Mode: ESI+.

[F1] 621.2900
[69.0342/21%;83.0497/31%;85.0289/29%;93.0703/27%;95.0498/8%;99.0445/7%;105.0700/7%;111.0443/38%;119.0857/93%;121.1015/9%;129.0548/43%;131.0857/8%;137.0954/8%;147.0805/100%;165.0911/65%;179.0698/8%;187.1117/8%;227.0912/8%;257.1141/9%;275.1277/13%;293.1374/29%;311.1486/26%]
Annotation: The ion is C32H45O12+. It comes off at 6.9 min.
Peak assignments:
- 69.0342 C4H5O+
- 83.0497 C5H7O+
- 85.0289 C4H5O2+
- 93.0703 C7H9+
- 95.0498 C6H7O+
- 99.0445 C5H7O2+
- 105.0700 C8H9+
- 111.0443 C6H7O2+
- 119.0857 C9H11+
- 121.1015 C9H13+
- 129.0548 C6H9O3+
- 131.0857 C10H11+
- 137.0954 C9H13O+
- 147.0805 C10H11O+
- 165.0911 C10H13O2+
- 179.0698 C10H11O3+
- 187.1117 C13H15O+
- 227.0912 C11H15O5+
- 275.1277 C16H19O4+
- 293.1374 C16H21O5+
- 311.1486 C16H23O6+
Structure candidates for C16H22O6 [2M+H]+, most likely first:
- C=CC1(C)C=CC=C(C)C(=O)OC2C(O)C(C)OC(O1)C2O (in silico): 0.08
- CC1COC(=O)CC=CC(C)C2C=CC(O)C(COC1=O)O2: 0.03
- something else: 0.89

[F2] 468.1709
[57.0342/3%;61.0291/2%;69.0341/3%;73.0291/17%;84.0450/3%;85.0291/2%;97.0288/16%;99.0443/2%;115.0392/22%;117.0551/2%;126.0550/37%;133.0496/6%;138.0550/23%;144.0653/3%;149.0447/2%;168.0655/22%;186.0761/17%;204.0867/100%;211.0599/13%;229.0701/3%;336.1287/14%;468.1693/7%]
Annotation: The ion is C18H30NO13+. It comes off at 6.9 min.
Peak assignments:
- 73.0291 C3H5O2+
- 97.0288 C5H5O2+
- 115.0392 C5H7O3+
- 126.0550 C6H8NO2+
- 133.0496 C5H9O4+
- 138.0550 C7H8NO2+
- 168.0655 C8H10NO3+
- 186.0761 C8H12NO4+
- 204.0867 C8H14NO5+
- 211.0599 C10H11O5+
- 336.1287 C13H22NO9+ (loss of C5H8O4)
- 468.1693 C18H30NO13+ precursor

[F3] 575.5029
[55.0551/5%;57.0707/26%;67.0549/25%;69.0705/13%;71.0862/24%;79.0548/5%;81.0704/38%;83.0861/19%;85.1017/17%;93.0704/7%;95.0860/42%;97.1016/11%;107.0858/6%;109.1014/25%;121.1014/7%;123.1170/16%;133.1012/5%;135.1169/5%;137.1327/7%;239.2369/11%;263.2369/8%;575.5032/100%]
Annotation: The ion is C37H67O4+. It comes off at 6.9 min.
Peak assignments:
- 55.0551 C4H7+
- 57.0707 C4H9+
- 67.0549 C5H7+
- 69.0705 C5H9+
- 71.0862 C5H11+
- 79.0548 C6H7+
- 81.0704 C6H9+
- 83.0861 C6H11+
- 85.1017 C6H13+
- 93.0704 C7H9+
- 95.0860 C7H11+
- 97.1016 C7H13+
- 107.0858 C8H11+
- 109.1014 C8H13+
- 121.1014 C9H13+
- 123.1170 C9H15+
- 133.1012 C10H13+
- 135.1169 C10H15+
- 137.1327 C10H17+
- 239.2369 C16H31O+
- 263.2369 C18H31O+
- 575.5032 C37H67O4+ precursor

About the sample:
Sample origin: Senegalia roemeriana
Mass spectrometer: Orbitrap Fusion
Study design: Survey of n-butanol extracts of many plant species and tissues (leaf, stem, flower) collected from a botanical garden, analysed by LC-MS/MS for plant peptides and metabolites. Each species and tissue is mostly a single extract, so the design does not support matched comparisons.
Setting: botanical garden, adult live plants
Dataset: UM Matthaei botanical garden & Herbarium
